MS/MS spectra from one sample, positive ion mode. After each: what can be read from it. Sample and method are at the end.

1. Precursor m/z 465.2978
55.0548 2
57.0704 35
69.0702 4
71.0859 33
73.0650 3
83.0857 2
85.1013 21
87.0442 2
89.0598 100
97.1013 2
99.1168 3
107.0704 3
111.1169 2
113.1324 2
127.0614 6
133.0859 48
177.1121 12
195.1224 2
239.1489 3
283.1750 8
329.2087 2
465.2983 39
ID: Ion formula C28H42NaO4+; adduct and structure open. This ion alone may not settle the call. Estimated probability 0.96. Observed at 7.3 min.
Annotated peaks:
- m/z 57.0704 C4H9+
- m/z 69.0702 C5H9+
- m/z 71.0859 C5H11+
- m/z 85.1013 C6H13+
- m/z 465.2983 precursor

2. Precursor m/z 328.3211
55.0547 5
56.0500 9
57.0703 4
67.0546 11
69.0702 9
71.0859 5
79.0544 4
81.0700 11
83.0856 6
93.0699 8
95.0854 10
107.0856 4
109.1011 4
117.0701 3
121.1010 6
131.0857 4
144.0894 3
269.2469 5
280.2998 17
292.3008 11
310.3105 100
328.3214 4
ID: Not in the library, but it fragments like SPB 17:1;O2 offset by +42.0470 = +C3H6. (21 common, 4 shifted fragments) Formula C20H41NO2, [M+H]+. Reads as C3H6 more (longer chain). The formula is firmer than the structure. Observed at 6.8 min.
Annotated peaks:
- m/z 55.0547 C4H7+
- m/z 56.0500 C3H6N+
- m/z 57.0703 C4H9+
- m/z 67.0546 C5H7+
- m/z 69.0702 C5H9+
- m/z 71.0859 C5H11+
- m/z 79.0544 C6H7+
- m/z 81.0700 C6H9+
- m/z 83.0856 C6H11+
- m/z 93.0699 C7H9+
- m/z 95.0854 C7H11+
- m/z 107.0856 C8H11+
- m/z 109.1011 C8H13+
- m/z 280.2998 C19H38N+ (CH4O2 lost)
- m/z 292.3008 C20H38N+ (2 H2O lost)
- m/z 310.3105 C20H40NO+ (H2O lost)
- m/z 328.3214 precursor

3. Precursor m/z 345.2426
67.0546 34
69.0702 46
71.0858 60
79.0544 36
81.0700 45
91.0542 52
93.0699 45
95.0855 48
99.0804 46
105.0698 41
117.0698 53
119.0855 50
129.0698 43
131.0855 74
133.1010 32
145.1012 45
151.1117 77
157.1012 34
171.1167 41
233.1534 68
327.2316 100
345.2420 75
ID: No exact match. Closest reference: FA 20:5;O ([M+H-H2O]+ 301.2162), shifted by +44.0262 (+C2H4O). (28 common, 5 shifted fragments) Ion formula C22H33O3+. The link is tentative. Observed at 6.0 min.
Annotated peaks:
- m/z 67.0546 C5H7+
- m/z 69.0702 C5H9+
- m/z 79.0544 C6H7+
- m/z 81.0700 C6H9+
- m/z 91.0542 C7H7+
- m/z 93.0699 C7H9+
- m/z 95.0855 C7H11+
- m/z 99.0804 C6H11O+
- m/z 105.0698 C8H9+
- m/z 117.0698 C9H9+
- m/z 119.0855 C9H11+
- m/z 129.0698 C10H9+
- m/z 131.0855 C10H11+
- m/z 133.1010 C10H13+
- m/z 145.1012 C11H13+
- m/z 151.1117 C10H15O+ (C12H18O2 lost)
- m/z 157.1012 C12H13+ (C10H20O3 lost)
- m/z 171.1167 C13H15+ (C9H18O3 lost)
- m/z 327.2316 C22H31O2+ (H2O lost)
- m/z 345.2420 precursor

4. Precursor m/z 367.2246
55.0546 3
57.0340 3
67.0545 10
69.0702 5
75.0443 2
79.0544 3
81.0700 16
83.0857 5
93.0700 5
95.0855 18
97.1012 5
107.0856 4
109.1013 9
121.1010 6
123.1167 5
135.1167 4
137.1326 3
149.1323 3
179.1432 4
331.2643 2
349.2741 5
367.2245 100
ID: Best ion formula, uncertain: C22H32NaO3+. This ion alone may not settle the call. Estimated probability 0.80. Observed at 6.9 min.
Annotated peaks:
- m/z 55.0546 C4H7+
- m/z 57.0340 C3H5O+
- m/z 67.0545 C5H7+
- m/z 69.0702 C5H9+
- m/z 75.0443 C3H7O2+
- m/z 79.0544 C6H7+
- m/z 81.0700 C6H9+
- m/z 83.0857 C6H11+
- m/z 93.0700 C7H9+
- m/z 95.0855 C7H11+
- m/z 97.1012 C7H13+
- m/z 107.0856 C8H11+
- m/z 109.1013 C8H13+
- m/z 123.1167 C9H15+
- m/z 135.1167 C10H15+
- m/z 137.1326 C10H17+
- m/z 149.1323 C11H17+
- m/z 179.1432 C12H19O+ (C10H13NaO2 lost)
- m/z 367.2245 precursor

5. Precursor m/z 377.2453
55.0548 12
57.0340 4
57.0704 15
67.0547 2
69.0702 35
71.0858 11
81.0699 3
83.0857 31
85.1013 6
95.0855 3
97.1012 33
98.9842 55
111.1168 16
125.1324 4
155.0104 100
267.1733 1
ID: Ion formula C21H38KO3+; adduct and structure open. This ion alone may not settle the call. Estimated probability 0.92. Observed at 6.6 min.
Annotated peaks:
- m/z 55.0548 C4H7+
- m/z 57.0340 C3H5O+
- m/z 57.0704 C4H9+
- m/z 69.0702 C5H9+
- m/z 71.0858 C5H11+
- m/z 83.0857 C6H11+
- m/z 85.1013 C6H13+
- m/z 97.1012 C7H13+
- m/z 98.9842 C2H4KO2+
- m/z 111.1168 C8H15+
- m/z 125.1324 C9H17+
- m/z 155.0104 C5H8KO3+

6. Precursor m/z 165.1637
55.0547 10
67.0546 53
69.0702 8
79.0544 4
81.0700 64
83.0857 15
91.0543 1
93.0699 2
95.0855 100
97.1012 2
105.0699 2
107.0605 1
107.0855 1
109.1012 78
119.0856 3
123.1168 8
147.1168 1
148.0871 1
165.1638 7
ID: Ion formula C12H21+; adduct and structure open. Estimated probability 1.00. Observed at 6.2 min.
Ranked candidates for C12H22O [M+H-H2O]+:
- Geosmin, CC1CCCC2(C)CCCCC12O: 6%
- dodeca-3,5-dien-2-ol, CCCCCCC=CC=CC(C)O: 6%
- CCC=CC=CC(O)CCCCC (in silico): 3%
- none of these: 85%
Annotated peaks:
- m/z 55.0547 C4H7+ (C8H14 lost)
- m/z 67.0546 C5H7+ (C7H14 lost)
- m/z 69.0702 C5H9+ (C7H12 lost)
- m/z 81.0700 C6H9+ (C6H12 lost)
- m/z 83.0857 C6H11+ (C6H10 lost)
- m/z 95.0855 C7H11+ (C5H10 lost)
- m/z 109.1012 C8H13+ (C4H8 lost)
- m/z 123.1168 C9H15+ (C3H6 lost)
- m/z 165.1638 precursor

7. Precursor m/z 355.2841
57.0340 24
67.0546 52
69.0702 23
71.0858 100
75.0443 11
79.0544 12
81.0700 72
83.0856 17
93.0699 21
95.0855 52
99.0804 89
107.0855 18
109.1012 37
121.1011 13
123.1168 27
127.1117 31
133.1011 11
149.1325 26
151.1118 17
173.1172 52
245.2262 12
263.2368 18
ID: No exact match. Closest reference: MG 18:1 ([M+H-H2O]+ 339.2894), shifted by +15.9949 (+O). 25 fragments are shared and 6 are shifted. Ion formula C21H39O4+. Treat the relationship as a lead only. Observed at 6.3 min.
Annotated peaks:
- m/z 57.0340 C3H5O+
- m/z 67.0546 C5H7+
- m/z 69.0702 C5H9+
- m/z 71.0858 C5H11+
- m/z 79.0544 C6H7+
- m/z 81.0700 C6H9+
- m/z 83.0856 C6H11+
- m/z 93.0699 C7H9+
- m/z 95.0855 C7H11+
- m/z 99.0804 C6H11O+
- m/z 107.0855 C8H11+
- m/z 109.1012 C8H13+
- m/z 123.1168 C9H15+
- m/z 127.1117 C8H15O+
- m/z 133.1011 C10H13+
- m/z 149.1325 C11H17+
- m/z 151.1118 C10H15O+
- m/z 263.2368 C18H31O+ (C3H8O3 lost)

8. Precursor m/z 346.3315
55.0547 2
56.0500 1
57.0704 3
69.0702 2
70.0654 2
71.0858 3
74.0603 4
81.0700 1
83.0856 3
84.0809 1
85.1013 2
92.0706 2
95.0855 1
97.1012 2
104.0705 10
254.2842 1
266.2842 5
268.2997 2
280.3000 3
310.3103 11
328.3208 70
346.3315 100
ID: C20H44NO3+; most likely C20H43NO3 as [M+H]+. No structure assigned. Estimated probability 0.99. Observed at 6.2 min.
Annotated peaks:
- m/z 57.0704 C4H9+
- m/z 71.0858 C5H11+
- m/z 74.0603 C3H8NO+
- m/z 104.0705 C4H10NO2+
- m/z 266.2842 C18H36N+ (C2H8O3 lost)
- m/z 280.3000 C19H38N+ (CH6O3 lost)
- m/z 310.3103 C20H40NO+ (2 H2O lost)
- m/z 328.3208 C20H42NO2+ (H2O lost)
- m/z 346.3315 precursor

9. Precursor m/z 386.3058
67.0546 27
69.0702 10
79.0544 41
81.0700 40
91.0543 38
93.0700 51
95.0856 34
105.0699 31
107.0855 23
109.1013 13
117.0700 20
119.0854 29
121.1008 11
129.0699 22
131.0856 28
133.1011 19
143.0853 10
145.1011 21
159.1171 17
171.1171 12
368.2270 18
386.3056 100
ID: Ion formula C25H40NO2+; adduct and structure open. Estimated probability 0.97. Observed at 5.7 min.
Annotated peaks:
- m/z 67.0546 C5H7+
- m/z 69.0702 C5H9+
- m/z 79.0544 C6H7+
- m/z 81.0700 C6H9+
- m/z 91.0543 C7H7+
- m/z 93.0700 C7H9+
- m/z 95.0856 C7H11+
- m/z 105.0699 C8H9+
- m/z 107.0855 C8H11+
- m/z 109.1013 C8H13+
- m/z 117.0700 C9H9+
- m/z 119.0854 C9H11+
- m/z 129.0699 C10H9+
- m/z 131.0856 C10H11+
- m/z 133.1011 C10H13+
- m/z 143.0853 C11H11+
- m/z 145.1011 C11H13+
- m/z 159.1171 C12H15+
- m/z 171.1171 C13H15+
- m/z 386.3056 precursor

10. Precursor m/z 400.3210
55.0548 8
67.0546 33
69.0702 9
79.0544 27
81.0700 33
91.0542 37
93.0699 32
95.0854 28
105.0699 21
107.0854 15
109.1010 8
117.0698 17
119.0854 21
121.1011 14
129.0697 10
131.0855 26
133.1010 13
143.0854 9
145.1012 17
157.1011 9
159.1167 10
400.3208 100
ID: Best ion formula, uncertain: C26H42NO2+. Estimated probability 0.74. Observed at 5.9 min.
Annotated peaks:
- m/z 55.0548 C4H7+
- m/z 67.0546 C5H7+
- m/z 69.0702 C5H9+
- m/z 79.0544 C6H7+
- m/z 81.0700 C6H9+
- m/z 91.0542 C7H7+
- m/z 93.0699 C7H9+
- m/z 95.0854 C7H11+
- m/z 105.0699 C8H9+
- m/z 107.0854 C8H11+
- m/z 109.1010 C8H13+
- m/z 117.0698 C9H9+
- m/z 119.0854 C9H11+
- m/z 129.0697 C10H9+
- m/z 131.0855 C10H11+
- m/z 133.1010 C10H13+
- m/z 143.0854 C11H11+
- m/z 145.1012 C11H13+
- m/z 157.1011 C12H13+
- m/z 159.1167 C12H15+
- m/z 400.3208 precursor

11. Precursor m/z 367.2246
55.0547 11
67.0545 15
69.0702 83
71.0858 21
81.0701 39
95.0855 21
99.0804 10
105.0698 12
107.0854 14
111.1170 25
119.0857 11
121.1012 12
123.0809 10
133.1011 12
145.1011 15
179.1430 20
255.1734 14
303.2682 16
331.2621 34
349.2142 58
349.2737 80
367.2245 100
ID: Ion formula C22H32NaO3+; adduct and structure open. This ion alone may not settle the call. Estimated probability 0.94. Observed at 6.4 min.
Annotated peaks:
- m/z 55.0547 C4H7+
- m/z 67.0545 C5H7+
- m/z 69.0702 C5H9+
- m/z 71.0858 C5H11+
- m/z 81.0701 C6H9+
- m/z 95.0855 C7H11+
- m/z 99.0804 C6H11O+
- m/z 105.0698 C8H9+
- m/z 107.0854 C8H11+
- m/z 111.1170 C8H15+
- m/z 119.0857 C9H11+
- m/z 123.0809 C8H11O+
- m/z 133.1011 C10H13+
- m/z 145.1011 C11H13+
- m/z 179.1430 C12H19O+ (C10H13NaO2 lost)
- m/z 255.1734 C18H23O+ (C4H9NaO2 lost)
- m/z 349.2142 C22H30NaO2+ (H2O lost)
- m/z 367.2245 precursor

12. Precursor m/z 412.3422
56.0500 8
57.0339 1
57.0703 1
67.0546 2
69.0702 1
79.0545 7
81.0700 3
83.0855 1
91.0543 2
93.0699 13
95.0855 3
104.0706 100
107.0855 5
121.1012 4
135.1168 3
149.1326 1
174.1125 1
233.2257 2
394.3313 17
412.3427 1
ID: Ion formula C24H46NO4+; adduct and structure open. Estimated probability 0.99. Observed at 5.9 min.
Annotated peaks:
- m/z 56.0500 C3H6N+
- m/z 79.0545 C6H7+
- m/z 93.0699 C7H9+
- m/z 104.0706 C4H10NO2+
- m/z 107.0855 C8H11+
- m/z 394.3313 C24H44NO3+ (H2O lost)
- m/z 412.3427 precursor

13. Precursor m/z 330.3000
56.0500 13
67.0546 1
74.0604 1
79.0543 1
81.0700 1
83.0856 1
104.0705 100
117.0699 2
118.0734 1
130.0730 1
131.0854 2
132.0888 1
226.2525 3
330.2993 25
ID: Best ion formula, uncertain: C19H40NO3+. Estimated probability 0.59. Observed at 6.2 min.
Annotated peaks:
- m/z 56.0500 C3H6N+
- m/z 104.0705 C4H10NO2+
- m/z 330.2993 precursor

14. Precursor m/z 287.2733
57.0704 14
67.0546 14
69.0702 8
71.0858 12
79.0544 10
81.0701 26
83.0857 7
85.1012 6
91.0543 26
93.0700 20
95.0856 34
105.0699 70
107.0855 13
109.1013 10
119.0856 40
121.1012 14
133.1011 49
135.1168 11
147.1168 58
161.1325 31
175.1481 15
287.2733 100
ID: Ion formula C21H35+; adduct and structure open. Estimated probability 0.99. Observed at 6.5 min.
Annotated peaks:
- m/z 57.0704 C4H9+
- m/z 67.0546 C5H7+
- m/z 69.0702 C5H9+
- m/z 71.0858 C5H11+
- m/z 79.0544 C6H7+
- m/z 81.0701 C6H9+
- m/z 83.0857 C6H11+
- m/z 85.1012 C6H13+
- m/z 91.0543 C7H7+ (C14H28 lost)
- m/z 93.0700 C7H9+ (C14H26 lost)
- m/z 95.0856 C7H11+ (C14H24 lost)
- m/z 105.0699 C8H9+ (C13H26 lost)
- m/z 107.0855 C8H11+ (C13H24 lost)
- m/z 109.1013 C8H13+ (C13H22 lost)
- m/z 119.0856 C9H11+ (C12H24 lost)
- m/z 133.1011 C10H13+ (C11H22 lost)
- m/z 135.1168 C10H15+ (C11H20 lost)
- m/z 147.1168 C11H15+ (C10H20 lost)
- m/z 161.1325 C12H17+ (C9H18 lost)
- m/z 175.1481 C13H19+ (C8H16 lost)
- m/z 287.2733 precursor

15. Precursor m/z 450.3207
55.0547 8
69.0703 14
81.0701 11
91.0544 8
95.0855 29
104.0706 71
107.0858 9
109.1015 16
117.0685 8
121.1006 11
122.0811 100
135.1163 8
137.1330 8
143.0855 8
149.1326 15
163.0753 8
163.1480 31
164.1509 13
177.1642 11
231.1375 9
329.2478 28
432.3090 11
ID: Ion formula C26H44NO5+; adduct and structure open. Estimated probability 0.92. Observed at 5.8 min.
Annotated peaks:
- m/z 55.0547 C4H7+
- m/z 69.0703 C5H9+
- m/z 81.0701 C6H9+
- m/z 91.0544 C7H7+
- m/z 95.0855 C7H11+
- m/z 104.0706 C4H10NO2+
- m/z 107.0858 C8H11+
- m/z 109.1015 C8H13+
- m/z 122.0811 C4H12NO3+
- m/z 135.1163 C10H15+
- m/z 137.1330 C10H17+
- m/z 143.0855 C11H11+
- m/z 149.1326 C11H17+
- m/z 163.0753 C10H11O2+
- m/z 163.1480 C12H19+
- m/z 177.1642 C13H21+
- m/z 231.1375 C15H19O2+
- m/z 329.2478 C22H33O2+ (C4H11NO3 lost)

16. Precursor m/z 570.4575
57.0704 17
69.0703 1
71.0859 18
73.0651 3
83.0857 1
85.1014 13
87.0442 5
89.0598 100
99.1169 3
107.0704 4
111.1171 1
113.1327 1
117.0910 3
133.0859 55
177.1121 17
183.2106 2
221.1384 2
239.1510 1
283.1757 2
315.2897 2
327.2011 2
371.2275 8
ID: C29H64NO9+; most likely C29H60O9 as [M+NH4]+. No structure assigned. Class: Organooxygen compounds. Estimated probability 0.93. Observed at 7.5 min.
Ranked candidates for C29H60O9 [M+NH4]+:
- CCCCCCCCCCCC(C)OCCOCCOCCOCCOCCOCCOCCOCCO: 26%
- CCCCCCCCCCCCCOCCOCCOCCOCCOCCOCCOCCOCCO: 14%
- CCCCCCCCCCC(CC)OCCOCCOCCOCCOCCOCCOCCOCCO (in silico): 4%
- CCCCCCC(CCCCCC)OCCOCCOCCOCCOCCOCCOCCOCCO (in silico): 3%
- none of these: 53%
Annotated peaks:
- m/z 57.0704 C4H9+
- m/z 71.0859 C5H11+
- m/z 85.1014 C6H13+
- m/z 87.0442 C4H7O2+
- m/z 89.0598 C4H9O2+
- m/z 133.0859 C6H13O3+
- m/z 177.1121 C8H17O4+
- m/z 371.2275 C16H35O9+ (C13H29N lost)

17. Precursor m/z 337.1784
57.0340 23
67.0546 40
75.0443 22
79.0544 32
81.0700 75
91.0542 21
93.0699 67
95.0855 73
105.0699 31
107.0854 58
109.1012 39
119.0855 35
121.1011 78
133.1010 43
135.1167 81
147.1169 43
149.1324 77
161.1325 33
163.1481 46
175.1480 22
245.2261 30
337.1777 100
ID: Ion C17H30KO4+; neutral C17H30O4, RDBE 3; structure open. Observed at 5.8 min.
Annotated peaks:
- m/z 57.0340 C3H5O+
- m/z 67.0546 C5H7+
- m/z 75.0443 C3H7O2+
- m/z 79.0544 C6H7+
- m/z 81.0700 C6H9+
- m/z 91.0542 C7H7+
- m/z 93.0699 C7H9+
- m/z 95.0855 C7H11+
- m/z 105.0699 C8H9+
- m/z 107.0854 C8H11+
- m/z 109.1012 C8H13+
- m/z 119.0855 C9H11+
- m/z 133.1010 C10H13+
- m/z 135.1167 C10H15+
- m/z 147.1169 C11H15+ (C6H15KO4 lost)
- m/z 149.1324 C11H17+ (C6H13KO4 lost)
- m/z 161.1325 C12H17+ (C5H13KO4 lost)
- m/z 163.1481 C12H19+ (C5H11KO4 lost)
- m/z 175.1480 C13H19+ (C4H11KO4 lost)
- m/z 337.1777 precursor

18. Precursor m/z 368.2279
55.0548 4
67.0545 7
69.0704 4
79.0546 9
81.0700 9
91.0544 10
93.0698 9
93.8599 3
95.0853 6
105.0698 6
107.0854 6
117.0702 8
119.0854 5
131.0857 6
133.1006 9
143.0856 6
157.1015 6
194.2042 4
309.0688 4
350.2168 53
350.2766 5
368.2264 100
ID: Formula only (level 4): C16H33NO8, [M+H]+. Observed at 6.6 min.
Annotated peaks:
- m/z 55.0548 C4H7+
- m/z 67.0545 C5H7+
- m/z 69.0704 C5H9+
- m/z 79.0546 C6H7+
- m/z 81.0700 C6H9+
- m/z 91.0544 C7H7+
- m/z 93.0698 C7H9+
- m/z 95.0853 C7H11+
- m/z 105.0698 C8H9+
- m/z 107.0854 C8H11+
- m/z 117.0702 C9H9+
- m/z 119.0854 C9H11+
- m/z 131.0857 C10H11+
- m/z 133.1006 C10H13+
- m/z 143.0856 C11H11+
- m/z 157.1015 C12H13+
- m/z 350.2168 C16H32NO7+ (H2O lost)
- m/z 368.2264 precursor

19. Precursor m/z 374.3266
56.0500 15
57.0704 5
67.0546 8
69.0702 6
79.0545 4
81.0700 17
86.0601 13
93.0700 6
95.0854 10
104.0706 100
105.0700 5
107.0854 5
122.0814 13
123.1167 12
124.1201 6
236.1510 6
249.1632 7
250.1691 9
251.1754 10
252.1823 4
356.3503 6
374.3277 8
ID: C21H44NO4+; most likely C21H43NO4 as [M+H]+. No structure assigned. Estimated probability 0.93. Observed at 6.8 min.
Ranked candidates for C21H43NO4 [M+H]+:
- CCCCCCCCCCCCCCCCC(=O)OCC(N)(CO)CO (in silico): 7%
- CCCCCCCCCCCCCCCCC(=O)NC(CO)(CO)CO: 6%
- CCCCCCCCCCCCCCCCC(=O)ON(CCO)CCO (in silico): 5%
- none of these: 82%
Annotated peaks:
- m/z 56.0500 C3H6N+
- m/z 57.0704 C4H9+
- m/z 67.0546 C5H7+
- m/z 69.0702 C5H9+
- m/z 79.0545 C6H7+
- m/z 81.0700 C6H9+
- m/z 86.0601 C4H8NO+
- m/z 93.0700 C7H9+
- m/z 95.0854 C7H11+
- m/z 104.0706 C4H10NO2+
- m/z 105.0700 C8H9+
- m/z 107.0854 C8H11+
- m/z 122.0814 C4H12NO3+
- m/z 123.1167 C9H15+
- m/z 374.3277 precursor

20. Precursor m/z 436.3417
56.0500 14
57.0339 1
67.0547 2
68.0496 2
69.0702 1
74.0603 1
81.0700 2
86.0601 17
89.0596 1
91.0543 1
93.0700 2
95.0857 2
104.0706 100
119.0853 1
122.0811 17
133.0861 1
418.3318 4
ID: C26H46NO4+; most likely C26H45NO4 as [M+H]+. No structure assigned. Estimated probability 0.91. Observed at 6.8 min.
Annotated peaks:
- m/z 56.0500 C3H6N+
- m/z 86.0601 C4H8NO+
- m/z 104.0706 C4H10NO2+
- m/z 122.0811 C4H12NO3+

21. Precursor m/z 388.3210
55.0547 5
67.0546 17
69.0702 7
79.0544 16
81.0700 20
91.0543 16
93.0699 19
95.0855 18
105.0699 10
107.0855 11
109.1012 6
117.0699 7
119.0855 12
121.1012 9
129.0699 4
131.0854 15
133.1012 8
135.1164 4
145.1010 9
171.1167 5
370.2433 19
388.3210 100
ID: Ion formula C25H42NO2+; adduct and structure open. Estimated probability 0.99. Observed at 5.8 min.
Annotated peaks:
- m/z 55.0547 C4H7+
- m/z 67.0546 C5H7+
- m/z 69.0702 C5H9+
- m/z 79.0544 C6H7+
- m/z 81.0700 C6H9+
- m/z 91.0543 C7H7+
- m/z 93.0699 C7H9+
- m/z 95.0855 C7H11+
- m/z 105.0699 C8H9+
- m/z 107.0855 C8H11+
- m/z 109.1012 C8H13+
- m/z 117.0699 C9H9+
- m/z 119.0855 C9H11+
- m/z 129.0699 C10H9+
- m/z 131.0854 C10H11+
- m/z 133.1012 C10H13+
- m/z 135.1164 C10H15+
- m/z 145.1010 C11H13+
- m/z 171.1167 C13H15+
- m/z 388.3210 precursor

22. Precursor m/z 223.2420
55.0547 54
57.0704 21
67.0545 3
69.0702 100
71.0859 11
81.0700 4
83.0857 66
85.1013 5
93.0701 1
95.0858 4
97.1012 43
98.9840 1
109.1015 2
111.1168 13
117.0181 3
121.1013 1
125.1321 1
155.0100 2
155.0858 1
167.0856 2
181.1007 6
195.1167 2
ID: Ion formula C16H31+; adduct and structure open. Estimated probability 1.00. Observed at 6.6 min.
Annotated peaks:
- m/z 55.0547 C4H7+ (C12H24 lost)
- m/z 57.0704 C4H9+ (C12H22 lost)
- m/z 69.0702 C5H9+ (C11H22 lost)
- m/z 71.0859 C5H11+ (C11H20 lost)
- m/z 81.0700 C6H9+ (C10H22 lost)
- m/z 83.0857 C6H11+ (C10H20 lost)
- m/z 85.1013 C6H13+ (C10H18 lost)
- m/z 95.0858 C7H11+ (C9H20 lost)
- m/z 97.1012 C7H13+ (C9H18 lost)
- m/z 111.1168 C8H15+ (C8H16 lost)

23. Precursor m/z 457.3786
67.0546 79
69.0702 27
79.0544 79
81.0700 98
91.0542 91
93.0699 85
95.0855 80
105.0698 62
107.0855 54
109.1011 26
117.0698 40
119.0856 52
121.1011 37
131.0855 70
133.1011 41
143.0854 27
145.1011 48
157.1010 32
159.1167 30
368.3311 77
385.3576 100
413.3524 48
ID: C29H49N2O2+ fits the precursor and fragments; [M+H]+ of C29H48N2O2. Structure not assigned. Observed at 5.9 min.
Annotated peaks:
- m/z 67.0546 C5H7+
- m/z 69.0702 C5H9+
- m/z 79.0544 C6H7+
- m/z 81.0700 C6H9+
- m/z 91.0542 C7H7+
- m/z 93.0699 C7H9+
- m/z 95.0855 C7H11+
- m/z 105.0698 C8H9+
- m/z 107.0855 C8H11+
- m/z 109.1011 C8H13+
- m/z 117.0698 C9H9+
- m/z 119.0856 C9H11+
- m/z 131.0855 C10H11+
- m/z 133.1011 C10H13+
- m/z 143.0854 C11H11+
- m/z 145.1011 C11H13+
- m/z 157.1010 C12H13+
- m/z 159.1167 C12H15+
- m/z 368.3311 C26H42N+ (C3H7NO2 lost)
- m/z 385.3576 C26H45N2+ (C3H4O2 lost)
- m/z 413.3524 C27H45N2O+ (C2H4O lost)

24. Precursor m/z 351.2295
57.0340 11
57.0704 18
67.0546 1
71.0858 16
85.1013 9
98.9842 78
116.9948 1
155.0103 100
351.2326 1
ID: Ion formula C22H32NaO2+; adduct and structure open. This ion alone may not settle the call. Estimated probability 0.98. Observed at 6.4 min.
Annotated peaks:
- m/z 57.0340 C3H5O+
- m/z 57.0704 C4H9+
- m/z 71.0858 C5H11+
- m/z 85.1013 C6H13+
- m/z 351.2326 precursor

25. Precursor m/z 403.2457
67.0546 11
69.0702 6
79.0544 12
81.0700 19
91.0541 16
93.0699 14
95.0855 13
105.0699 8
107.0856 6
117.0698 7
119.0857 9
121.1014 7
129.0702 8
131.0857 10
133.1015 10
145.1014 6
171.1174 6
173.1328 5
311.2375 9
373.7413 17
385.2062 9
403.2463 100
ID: C22H36NaO5+; most likely C22H36O5 as [M+Na]+. No structure assigned. Estimated probability 0.92. Observed at 5.8 min.
Annotated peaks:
- m/z 67.0546 C5H7+
- m/z 69.0702 C5H9+
- m/z 79.0544 C6H7+
- m/z 81.0700 C6H9+
- m/z 91.0541 C7H7+
- m/z 93.0699 C7H9+
- m/z 95.0855 C7H11+
- m/z 105.0699 C8H9+
- m/z 107.0856 C8H11+
- m/z 117.0698 C9H9+
- m/z 119.0857 C9H11+
- m/z 129.0702 C10H9+
- m/z 131.0857 C10H11+
- m/z 133.1015 C10H13+
- m/z 145.1014 C11H13+
- m/z 171.1174 C13H15+
- m/z 173.1328 C13H17+
- m/z 311.2375 C22H31O+ (H5NaO4 lost)
- m/z 403.2463 precursor

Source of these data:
Source given for the study: environmental samples
Mass spectrometer: Q Exactive
Method: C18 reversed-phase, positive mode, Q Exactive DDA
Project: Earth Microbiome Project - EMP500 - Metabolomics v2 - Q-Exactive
